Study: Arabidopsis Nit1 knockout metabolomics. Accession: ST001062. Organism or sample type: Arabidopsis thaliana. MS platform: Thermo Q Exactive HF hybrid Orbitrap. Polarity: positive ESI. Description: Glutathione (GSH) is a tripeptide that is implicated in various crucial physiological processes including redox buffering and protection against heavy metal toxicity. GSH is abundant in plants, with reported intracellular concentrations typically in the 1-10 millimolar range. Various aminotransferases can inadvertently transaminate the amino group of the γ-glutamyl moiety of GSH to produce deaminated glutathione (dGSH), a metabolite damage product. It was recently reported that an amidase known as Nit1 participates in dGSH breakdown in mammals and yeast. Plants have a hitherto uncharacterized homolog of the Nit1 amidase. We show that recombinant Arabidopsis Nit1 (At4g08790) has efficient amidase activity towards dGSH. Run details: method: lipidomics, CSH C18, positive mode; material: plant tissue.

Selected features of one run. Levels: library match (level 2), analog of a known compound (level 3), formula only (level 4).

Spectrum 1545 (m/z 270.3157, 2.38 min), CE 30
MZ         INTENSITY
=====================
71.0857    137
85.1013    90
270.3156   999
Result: Ion formula C18H40N+; adduct and structure open.
Peak formulas, by exact mass: 71.0857 C5H11+ (loss of C13H29N) | 85.1013 C6H13+ (loss of C12H27N) | 270.3156 C18H40N+ (precursor)

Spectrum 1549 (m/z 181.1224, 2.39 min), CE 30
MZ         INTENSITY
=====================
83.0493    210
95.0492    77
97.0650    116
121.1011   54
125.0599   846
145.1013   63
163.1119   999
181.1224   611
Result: Ion formula C11H17O2+; adduct and structure open.
Peak formulas, by exact mass: 83.0493 C5H7O+ (loss of C6H10O) | 95.0492 C6H7O+ (loss of C5H10O) | 97.0650 C6H9O+ (loss of C5H8O) | 125.0599 C7H9O2+ (loss of C4H8) | 145.1013 C11H13+ (loss of 2 H2O) | 163.1119 C11H15O+ (loss of H2O) | 181.1224 C11H17O2+ (precursor)

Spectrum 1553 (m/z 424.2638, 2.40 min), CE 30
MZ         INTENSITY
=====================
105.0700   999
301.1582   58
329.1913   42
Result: Ion formula C30H34NO+; adduct and structure open.
Peak formulas, by exact mass: 105.0700 C8H9+ | 301.1582 C22H21O+ (loss of C8H13N) | 329.1913 C24H25O+ (loss of C6H9N)
Candidates for C30H30O [M+NH4]+, with the chance of each: 2,4,5-tris(1-phenylethyl)phenol, CC(c1ccccc1)c1cc(C(C)c2ccccc2)c(C(C)c2ccccc2)cc1O: 23% | 2,3,6-tris(1-phenylethyl)phenol, CC(c1ccccc1)c1ccc(C(C)c2ccccc2)c(C(C)c2ccccc2)c1O: 14% | 2,4,6-tris(1-phenylethyl)phenol, CC(c1ccccc1)c1cc(C(C)c2ccccc2)c(O)c(C(C)c2ccccc2)c1: 8% | 2,3,5-tris(1-phenylethyl)phenol, CC(c1ccccc1)c1cc(O)c(C(C)c2ccccc2)c(C(C)c2ccccc2)c1: 5% | 3,4,5-tris(1-phenylethyl)phenol, CC(c1ccccc1)c1cc(O)cc(C(C)c2ccccc2)c1C(C)c1ccccc1: 4% | not listed: 46%

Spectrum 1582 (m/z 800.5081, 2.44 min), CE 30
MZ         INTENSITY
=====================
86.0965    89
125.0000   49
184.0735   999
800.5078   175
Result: Ion formula C42H75NO11P+; adduct and structure open.
Peak formulas, by exact mass: 86.0965 C5H12N+ | 125.0000 C2H6O4P+ | 184.0735 C5H15NO4P+ | 800.5078 C42H75NO11P+ (precursor)

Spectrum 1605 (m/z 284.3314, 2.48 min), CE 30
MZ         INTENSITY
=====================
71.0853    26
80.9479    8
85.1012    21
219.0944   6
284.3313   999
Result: Ion formula C19H42N+; adduct and structure open. Class: Organonitrogen compounds.
Peak formulas, by exact mass: 71.0853 C5H11+ | 85.1012 C6H13+ (loss of C13H29N) | 284.3313 C19H42N+ (precursor)

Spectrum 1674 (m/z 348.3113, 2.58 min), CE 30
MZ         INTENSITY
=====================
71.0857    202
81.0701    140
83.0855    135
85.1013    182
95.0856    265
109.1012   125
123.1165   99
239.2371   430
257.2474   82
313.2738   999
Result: [M+NH4]+ of MG 16:0, C19H38O4; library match, given at the level the spectrum supports.
Peak formulas, by exact mass: 71.0857 C5H11+ | 81.0701 C6H9+ | 83.0855 C6H11+ | 85.1013 C6H13+ | 95.0856 C7H11+ | 109.1012 C8H13+ | 123.1165 C9H15+ | 239.2371 C16H31O+ (loss of C3H11NO3) | 257.2474 C16H33O2+ (loss of C3H9NO2) | 313.2738 C19H37O3+ (loss of H2O + NH3)

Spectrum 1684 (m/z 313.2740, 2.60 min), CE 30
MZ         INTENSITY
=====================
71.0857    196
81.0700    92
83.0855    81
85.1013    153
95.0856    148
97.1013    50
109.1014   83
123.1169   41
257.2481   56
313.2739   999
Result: Ion formula C19H37O3+; adduct and structure open.
Peak formulas, by exact mass: 71.0857 C5H11+ | 81.0700 C6H9+ | 83.0855 C6H11+ | 85.1013 C6H13+ | 95.0856 C7H11+ | 97.1013 C7H13+ | 109.1014 C8H13+ | 123.1169 C9H15+ (loss of C10H22O3) | 257.2481 C16H33O2+ (loss of C3H4O) | 313.2739 C19H37O3+ (precursor)

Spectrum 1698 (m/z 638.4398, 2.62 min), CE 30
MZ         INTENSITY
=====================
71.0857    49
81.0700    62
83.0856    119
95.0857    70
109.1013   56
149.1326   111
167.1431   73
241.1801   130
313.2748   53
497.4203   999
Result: Ion formula C32H65NO9P+; adduct and structure open.
Peak formulas, by exact mass: 71.0857 C5H11+ | 81.0700 C6H9+ | 83.0856 C6H11+ | 95.0857 C7H11+ | 109.1013 C8H13+ | 149.1326 C11H17+ | 167.1431 C11H19O+ | 241.1801 C14H25O3+ | 313.2748 C19H37O3+ | 497.4203 C30H57O5+ (loss of C2H8NO4P)

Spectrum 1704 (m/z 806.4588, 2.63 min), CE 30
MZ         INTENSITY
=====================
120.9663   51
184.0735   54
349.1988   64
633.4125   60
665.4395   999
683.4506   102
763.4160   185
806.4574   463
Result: Ion formula C41H70NNaO11P+; adduct and structure open. Class: Glycerophospholipids.
Peak formulas, by exact mass: 349.1988 C18H30NaO5+ | 763.4160 C39H65NaO11P+ (loss of C2H5N) | 806.4574 C41H70NNaO11P+ (precursor)

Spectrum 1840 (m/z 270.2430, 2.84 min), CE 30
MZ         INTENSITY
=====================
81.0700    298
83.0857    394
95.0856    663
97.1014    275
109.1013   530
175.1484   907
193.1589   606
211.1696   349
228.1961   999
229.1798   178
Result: Ion formula C16H32NO2+; adduct and structure open.
Peak formulas, by exact mass: 81.0700 C6H9+ (loss of C10H23NO2) | 83.0857 C6H11+ (loss of C10H21NO2) | 95.0856 C7H11+ (loss of C9H21NO2) | 97.1014 C7H13+ (loss of C9H19NO2) | 109.1013 C8H13+ (loss of C8H19NO2) | 175.1484 C13H19+ (loss of C3H13NO2) | 193.1589 C13H21O+ (loss of C3H11NO) | 211.1696 C13H23O2+ (loss of C3H9N) | 228.1961 C13H26NO2+ (loss of C3H6)

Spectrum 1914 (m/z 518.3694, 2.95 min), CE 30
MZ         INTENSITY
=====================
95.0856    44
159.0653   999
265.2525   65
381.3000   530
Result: Ion formula C27H52NO8+; adduct and structure open.
Peak formulas, by exact mass: 95.0856 C7H11+ | 159.0653 C7H11O4+ | 265.2525 C18H33O+ | 381.3000 C23H41O4+ (loss of C4H11NO4)

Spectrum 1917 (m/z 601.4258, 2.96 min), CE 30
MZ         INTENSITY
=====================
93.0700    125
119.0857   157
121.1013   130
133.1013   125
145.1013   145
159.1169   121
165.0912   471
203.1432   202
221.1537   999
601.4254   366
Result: Ion formula C40H57O4+; adduct and structure open.
Peak formulas, by exact mass: 93.0700 C7H9+ | 119.0857 C9H11+ | 133.1013 C10H13+ | 145.1013 C11H13+ | 159.1169 C12H15+ | 165.0912 C10H13O2+ | 203.1432 C14H19O+ | 221.1537 C14H21O2+ | 601.4254 C40H57O4+ (precursor)

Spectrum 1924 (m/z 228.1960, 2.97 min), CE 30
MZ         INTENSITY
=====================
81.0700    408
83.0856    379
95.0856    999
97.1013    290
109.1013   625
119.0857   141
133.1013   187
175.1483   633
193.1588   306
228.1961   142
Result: Ion formula C13H26NO2+; adduct and structure open.
Peak formulas, by exact mass: 81.0700 C6H9+ (loss of C7H17NO2) | 83.0856 C6H11+ (loss of C7H15NO2) | 95.0856 C7H11+ (loss of C6H15NO2) | 97.1013 C7H13+ (loss of C6H13NO2) | 109.1013 C8H13+ (loss of C5H13NO2) | 119.0857 C9H11+ (loss of C4H15NO2) | 133.1013 C10H13+ (loss of C3H13NO2) | 175.1483 C13H19+ (loss of 2 H2O + NH3) | 193.1588 C13H21O+ (loss of H2O + NH3) | 228.1961 C13H26NO2+ (precursor)

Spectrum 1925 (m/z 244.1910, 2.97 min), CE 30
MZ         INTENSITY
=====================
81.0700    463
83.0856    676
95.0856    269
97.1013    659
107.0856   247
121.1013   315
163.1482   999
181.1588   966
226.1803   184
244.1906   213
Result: Ion formula C13H26NO3+; adduct and structure open.
Peak formulas, by exact mass: 81.0700 C6H9+ (loss of C7H17NO3) | 83.0856 C6H11+ (loss of C7H15NO3) | 95.0856 C7H11+ (loss of C6H15NO3) | 97.1013 C7H13+ (loss of C6H13NO3) | 107.0856 C8H11+ (loss of C5H15NO3) | 163.1482 C12H19+ (loss of CH7NO3) | 181.1588 C12H21O+ (loss of CH5NO2) | 226.1803 C13H24NO2+ (loss of H2O) | 244.1906 C13H26NO3+ (precursor)

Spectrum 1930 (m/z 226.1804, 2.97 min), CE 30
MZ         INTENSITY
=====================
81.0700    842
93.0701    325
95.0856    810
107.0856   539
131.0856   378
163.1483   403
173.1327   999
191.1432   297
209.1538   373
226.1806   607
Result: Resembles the [M+H-H2O]+ spectrum of Brassylic acid (O=C(O)CCCCCCCCCCCC(=O)O, m/z 227.1642); the precursor differs by +HN -O. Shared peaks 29, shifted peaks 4. That gives C13H24NO2+. Suggests O replaced by NH (such as acid to amide). The scaffold is a hypothesis. Co-elutes with 1925, which gives this ion as a fragment: possibly formed in the source.
Peak formulas, by exact mass: 81.0700 C6H9+ (loss of C7H15NO2) | 93.0701 C7H9+ (loss of C6H15NO2) | 95.0856 C7H11+ (loss of C6H13NO2) | 107.0856 C8H11+ (loss of C5H13NO2) | 131.0856 C10H11+ (loss of C3H13NO2) | 163.1483 C12H19+ (loss of CH5NO2) | 173.1327 C13H17+ (loss of 2 H2O + NH3) | 191.1432 C13H19O+ (loss of H2O + NH3) | 209.1538 C13H21O2+ (loss of NH3) | 226.1806 C13H24NO2+ (precursor)

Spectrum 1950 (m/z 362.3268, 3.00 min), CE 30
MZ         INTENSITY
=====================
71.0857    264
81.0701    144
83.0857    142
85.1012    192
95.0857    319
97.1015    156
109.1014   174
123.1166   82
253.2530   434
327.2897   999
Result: C20H40O4, [M+NH4]+: MG 17:0 or an isomer (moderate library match).
Peak formulas, by exact mass: 71.0857 C5H11+ | 81.0701 C6H9+ | 83.0857 C6H11+ | 85.1012 C6H13+ | 95.0857 C7H11+ | 123.1166 C9H15+ | 327.2897 C20H39O3+ (loss of H2O + NH3)

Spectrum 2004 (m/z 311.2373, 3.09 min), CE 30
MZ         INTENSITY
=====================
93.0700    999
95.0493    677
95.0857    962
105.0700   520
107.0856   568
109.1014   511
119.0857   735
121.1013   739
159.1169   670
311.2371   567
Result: Ion formula C22H31O+; adduct and structure open.
Peak formulas, by exact mass: 93.0700 C7H9+ | 95.0493 C6H7O+ | 95.0857 C7H11+ | 105.0700 C8H9+ | 107.0856 C8H11+ | 109.1014 C8H13+ | 119.0857 C9H11+ (loss of C13H20O) | 159.1169 C12H15+ (loss of C10H16O) | 311.2371 C22H31O+ (precursor)
Candidates, with the chance of each: Desogestrel, C#CC1(O)CCC2C3CCC4=CCCCC4C3C(=C)CC21CC as [M+H]+: 7% | CC(C=CC=C(C)C1=CC2=C(C)CCCC2(C)CCC1)=CC=O as [M+H]+: 7% | CC(C=CC=C(C)C1=CC2=C(CCC1)CCCC2(C)C)=CC=O as [M+H]+: 6% | CC12Cc3cocc3CC1CCC1C2CCC2(C)C1CCC2(C)O as [M+H-H2O]+: 4% | not listed: 76%

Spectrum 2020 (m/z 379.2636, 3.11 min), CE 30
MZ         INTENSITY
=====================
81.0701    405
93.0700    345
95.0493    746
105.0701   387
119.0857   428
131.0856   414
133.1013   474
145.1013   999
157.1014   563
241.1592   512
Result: Ion formula C26H35O2+; adduct and structure open.
Peak formulas, by exact mass: 81.0701 C6H9+ | 93.0700 C7H9+ | 95.0493 C6H7O+ | 105.0701 C8H9+ | 119.0857 C9H11+ | 131.0856 C10H11+ | 133.1013 C10H13+ | 145.1013 C11H13+ | 157.1014 C12H13+ | 241.1592 C17H21O+ (loss of C9H14O)

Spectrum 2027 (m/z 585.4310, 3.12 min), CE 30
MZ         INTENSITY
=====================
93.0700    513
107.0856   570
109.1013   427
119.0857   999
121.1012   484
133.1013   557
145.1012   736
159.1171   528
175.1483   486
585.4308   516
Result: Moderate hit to Antheraxanthin, CC(C=CC=C(C)C=CC1=C(C)CC(O)CC1(C)C)=CC=CC=C(C)C=CC=C(C)C=CC12OC1(C)CC(O)CC2(C)C; C40H56O3 as [M+H]+. The formula is firmer than the structure.
Peak formulas, by exact mass: 93.0700 C7H9+ | 107.0856 C8H11+ | 109.1013 C8H13+ | 119.0857 C9H11+ | 133.1013 C10H13+ | 145.1012 C11H13+ | 159.1171 C12H15+ | 175.1483 C13H19+ | 585.4308 C40H57O3+ (precursor)

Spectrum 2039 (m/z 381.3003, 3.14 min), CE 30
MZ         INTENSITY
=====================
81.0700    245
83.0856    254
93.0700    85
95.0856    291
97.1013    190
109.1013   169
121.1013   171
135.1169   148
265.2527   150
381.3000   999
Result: Ion formula C23H41O4+; adduct and structure open. Class: Glycerolipids.
Peak formulas, by exact mass: 81.0700 C6H9+ | 83.0856 C6H11+ | 93.0700 C7H9+ | 95.0856 C7H11+ | 97.1013 C7H13+ | 109.1013 C8H13+ | 135.1169 C10H15+ | 265.2527 C18H33O+ (loss of C5H8O3) | 381.3000 C23H41O4+ (precursor)

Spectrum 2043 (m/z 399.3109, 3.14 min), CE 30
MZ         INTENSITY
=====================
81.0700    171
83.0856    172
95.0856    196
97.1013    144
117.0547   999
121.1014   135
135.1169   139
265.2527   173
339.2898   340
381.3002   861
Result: Ion formula probably C23H43O5+.
Peak formulas, by exact mass: 81.0700 C6H9+ | 83.0856 C6H11+ | 95.0856 C7H11+ | 97.1013 C7H13+ | 117.0547 C5H9O3+ | 135.1169 C10H15+ | 265.2527 C18H33O+ (loss of C5H10O4) | 339.2898 C21H39O3+ (loss of C2H4O2) | 381.3002 C23H41O4+ (loss of H2O)

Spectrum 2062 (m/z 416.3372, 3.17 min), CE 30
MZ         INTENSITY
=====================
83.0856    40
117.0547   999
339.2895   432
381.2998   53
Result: Ion formula C23H46NO5+; adduct and structure open. Class: Glycerolipids.
Peak formulas, by exact mass: 83.0856 C6H11+ | 117.0547 C5H9O3+ | 339.2895 C21H39O3+ (loss of C2H7NO2) | 381.2998 C23H41O4+ (loss of H2O + NH3)

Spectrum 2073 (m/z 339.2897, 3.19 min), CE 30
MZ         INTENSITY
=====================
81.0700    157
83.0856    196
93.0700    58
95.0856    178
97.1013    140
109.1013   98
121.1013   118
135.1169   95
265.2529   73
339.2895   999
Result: Ion formula C21H39O3+; adduct and structure open. Possibly formed in the source.
Peak formulas, by exact mass: 81.0700 C6H9+ | 83.0856 C6H11+ | 93.0700 C7H9+ | 95.0856 C7H11+ | 97.1013 C7H13+ | 109.1013 C8H13+ | 135.1169 C10H15+ | 265.2529 C18H33O+ (loss of C3H6O2) | 339.2895 C21H39O3+ (precursor)

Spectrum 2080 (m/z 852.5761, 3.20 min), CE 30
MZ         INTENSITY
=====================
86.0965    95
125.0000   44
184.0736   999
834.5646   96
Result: Ion formula C47H83NO10P+; adduct and structure open.
Peak formulas, by exact mass: 86.0965 C5H12N+ | 125.0000 C2H6O4P+ | 184.0736 C5H15NO4P+ | 834.5646 C47H81NO9P+ (loss of H2O)

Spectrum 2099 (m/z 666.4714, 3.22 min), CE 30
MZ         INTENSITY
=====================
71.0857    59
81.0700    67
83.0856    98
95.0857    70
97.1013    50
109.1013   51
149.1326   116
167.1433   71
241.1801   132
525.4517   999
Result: Ion formula C34H69NO9P+; adduct and structure open. Class: Glycerophospholipids.
Peak formulas, by exact mass: 71.0857 C5H11+ | 81.0700 C6H9+ | 83.0856 C6H11+ | 95.0857 C7H11+ | 97.1013 C7H13+ | 109.1013 C8H13+ | 149.1326 C11H17+ | 167.1433 C11H19O+ | 241.1801 C14H25O3+ | 525.4517 C32H61O5+ (loss of C2H8NO4P)

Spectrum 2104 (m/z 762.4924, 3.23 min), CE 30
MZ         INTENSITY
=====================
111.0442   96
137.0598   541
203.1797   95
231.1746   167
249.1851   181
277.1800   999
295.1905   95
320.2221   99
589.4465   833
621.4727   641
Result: Ion formula C39H73NO11P+; adduct and structure open. Class: Glycerophospholipids. This ion alone may not settle the call.
Peak formulas, by exact mass: 111.0442 C6H7O2+ | 137.0598 C8H9O2+ | 203.1797 C15H23+ | 231.1746 C16H23O+ | 249.1851 C16H25O2+ | 277.1800 C17H25O3+ | 295.1905 C17H27O4+ | 320.2221 C19H30NO3+ | 589.4465 C36H61O6+ (loss of C3H12NO5P) | 621.4727 C37H65O7+ (loss of C2H8NO4P)

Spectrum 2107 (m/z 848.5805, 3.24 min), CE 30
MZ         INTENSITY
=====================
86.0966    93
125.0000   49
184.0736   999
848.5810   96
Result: C48H83NO9P+; most likely C48H82NO9P as [M+H]+. No structure assigned.
Peak formulas, by exact mass: 86.0966 C5H12N+ | 125.0000 C2H6O4P+ | 184.0736 C5H15NO4P+ | 848.5810 C48H83NO9P+ (precursor)

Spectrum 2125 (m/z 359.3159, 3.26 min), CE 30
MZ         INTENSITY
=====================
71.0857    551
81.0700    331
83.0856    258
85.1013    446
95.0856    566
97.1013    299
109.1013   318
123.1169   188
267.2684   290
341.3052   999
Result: Tentative: MG 18:0 (C21H42O4, [M+H]+).
Peak formulas, by exact mass: 71.0857 C5H11+ | 81.0700 C6H9+ | 83.0856 C6H11+ | 85.1013 C6H13+ | 95.0856 C7H11+ | 97.1013 C7H13+ | 109.1013 C8H13+ | 123.1169 C9H15+ | 267.2684 C18H35O+ (loss of C3H8O3) | 341.3052 C21H41O3+ (loss of H2O)

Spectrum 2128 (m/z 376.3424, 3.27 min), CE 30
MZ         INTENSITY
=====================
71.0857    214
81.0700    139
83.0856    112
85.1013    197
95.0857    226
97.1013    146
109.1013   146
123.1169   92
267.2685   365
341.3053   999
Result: Lipid MG 18:0 (C21H42O4, [M+NH4]+), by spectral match. The spectrum gives chain length, not branching or attachment site.
Peak formulas, by exact mass: 71.0857 C5H11+ | 81.0700 C6H9+ | 83.0856 C6H11+ | 85.1013 C6H13+ | 95.0857 C7H11+ | 97.1013 C7H13+ | 109.1013 C8H13+ | 123.1169 C9H15+ | 267.2685 C18H35O+ (loss of C3H11NO3) | 341.3053 C21H41O3+ (loss of H2O + NH3)

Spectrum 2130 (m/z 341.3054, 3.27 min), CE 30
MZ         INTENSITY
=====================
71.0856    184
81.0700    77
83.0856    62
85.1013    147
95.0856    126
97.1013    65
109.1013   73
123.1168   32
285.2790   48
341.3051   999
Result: Ion formula C21H41O3+; adduct and structure open.
Peak formulas, by exact mass: 71.0856 C5H11+ | 81.0700 C6H9+ | 83.0856 C6H11+ | 85.1013 C6H13+ | 95.0856 C7H11+ | 97.1013 C7H13+ | 109.1013 C8H13+ | 123.1168 C9H15+ | 285.2790 C18H37O2+ (loss of C3H4O) | 341.3051 C21H41O3+ (precursor)
